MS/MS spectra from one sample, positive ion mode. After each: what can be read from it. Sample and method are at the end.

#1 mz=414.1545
414.154 21.9 <C22H24NO7+ (precursor)>
365.101 3.1 <C21H17O6+ (loss of CH7NO)>
353.102 14.4 <C20H17O6+ (loss of C2H7NO)>
350.077 2.1
323.091 3.5 <C19H15O5+ (loss of C3H9NO2)>
220.097 100.0 <C12H14NO3+ (*C1c2c(cc3c(c2OC)OCO3)CCN1C)>
206.081 3.6 <C11H12NO3+>
179.070 6.6 <C10H11O3+>
-> C22H23NO7, seen as [M+H]+. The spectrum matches Noscapine, C1(C2c3c(cc4c(c3OC)OCO4)CCN2C)OC(=O)c2c1ccc(OC)c2OC (MSI level 2). Stereochemistry is not determined. Belongs to Alkaloids and derivatives > Phthalide isoquinolines. Observed at 2.3 min.

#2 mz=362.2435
362.243 33.6 <C20H32N3O3+ (precursor)>
356.804 3.0
302.137 4.3
249.160 100.0 <C14H21N2O2+>
229.907 2.6
154.165 2.6
144.063 2.9
138.091 20.1 <C8H12NO+>
121.065 41.7 <C8H9O+>
112.076 33.5 <C6H10NO+>
88.019 2.2
86.097 21.0 <C5H12N+>
50.957 2.1
-> Ion C20H32N3O3+, likely [M+H]+ of C20H31N3O3; structure open. Likely class: Carboxylic acids and derivatives. Observed at 2.3 min.
Candidates for C20H31N3O3 [M+H]+, with the chance of each: COc1ccc(CNC(=O)C2CCN(C(=O)C(N)CC(C)C)CC2)cc1 (0.13); CCC(C)C(N)C(=O)N1CCC(C(=O)NCc2ccc(OC)cc2)CC1 (in silico) (0.05); not listed (0.82)

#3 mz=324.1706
324.171 82.8 <C19H22N3O2+ (precursor)>
235.108 33.0
217.097 100.0 <C12H13N2O2+>
191.118 14.1 <C11H15N2O+>
189.102 26.3 <C11H13N2O+>
174.091 6.9 <C11H12NO+>
172.076 3.5
160.076 23.1 <C10H10NO+>
158.060 3.3
148.076 6.3 <C9H10NO+>
146.060 9.8 <C9H8NO+>
134.060 5.8 <C8H8NO+>
-> Cc1cccc(NC(=O)N2CC3CC(C2)c2cccc(=O)n2C3)c1 or a close isomer (C19H21N3O2, [M+H]+). Likely class: Lupin alkaloids. Observed at 2.4 min.
Candidates for C19H21N3O2 [M+H]+, with the chance of each: Cc1cccc(NC(=O)N2CC3CC(C2)c2cccc(=O)n2C3)c1 (0.14); Cc1ccc(NC(=O)N2CC3CC(C2)c2cccc(=O)n2C3)cc1 (in silico) (0.07); Cc1ccccc1NC(=O)N1CC2CC(C1)c1cccc(=O)n1C2 (in silico) (0.05); not listed (0.74)

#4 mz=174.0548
174.054 100.0 <C10H8NO2+ (precursor)>
150.965 4.2
148.977 3.6
146.059 11.2 <C9H8NO+ (loss of CO)>
132.080 3.8
123.955 3.7
120.044 10.8 <C7H6NO+ (loss of C3H2O)>
86.023 2.6
72.081 3.1
65.900 2.9
55.018 7.2 <C3H3O+>
-> Ion C10H8NO2+, likely [M+H]+ of C10H7NO2; structure open. Observed at 2.3 min.

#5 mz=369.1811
369.182 100.0 <C21H25N2O4+ (precursor)>
353.123 1.2
341.185 1.1 <C20H25N2O3+ (loss of CO)>
337.157 13.6
325.156 4.2
309.161 1.8 <C19H21N2O2+ (*C1=COC(C)C2CN3CCC4(C(=O)Nc5ccccc54)C3CC12)>
307.145 0.8 <C19H19N2O2+ (loss of C2H6O2)>
293.129 1.7
283.110 0.9
267.149 12.7 <C17H19N2O+>
265.134 0.8 <C17H17N2O+>
241.135 2.0
239.118 3.2 <C15H15N2O+>
237.104 1.2
226.108 1.0
218.101 2.3
217.098 1.3
213.103 1.9 <C13H13N2O+>
210.113 0.8 <C11H16NO3+>
201.102 40.0 <C12H13N2O+>
199.086 0.8 <C12H11N2O+>
187.087 3.5 <C11H11N2O+>
160.076 18.1 <C10H10NO+>
158.060 14.6 <C10H8NO+>
132.081 1.2 <C9H10N+>
130.065 2.1 <C9H8N+>
110.096 5.4 <C7H12N+>
108.081 5.6 <C7H10N+>
-> Level 2: Mitraphylline | C21H24N2O4 | [M+H]+ | COC(=O)C1=COC(C)C2CN3CCC4(C(=O)Nc5ccccc54)C3CC12. Compound class: Organoheterocyclic compounds > Indolizidines. Observed at 2.4 min.

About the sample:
MS platform: Q Exactive
Preparation in this study: Natural product library mixture, with and without UV exposure, analysed by LC-MS on a Q Exactive.
Run details: treatment: no UV (control); material: natural products mixture
Title: NIH Natural products mixture exposed to UV light
MassIVE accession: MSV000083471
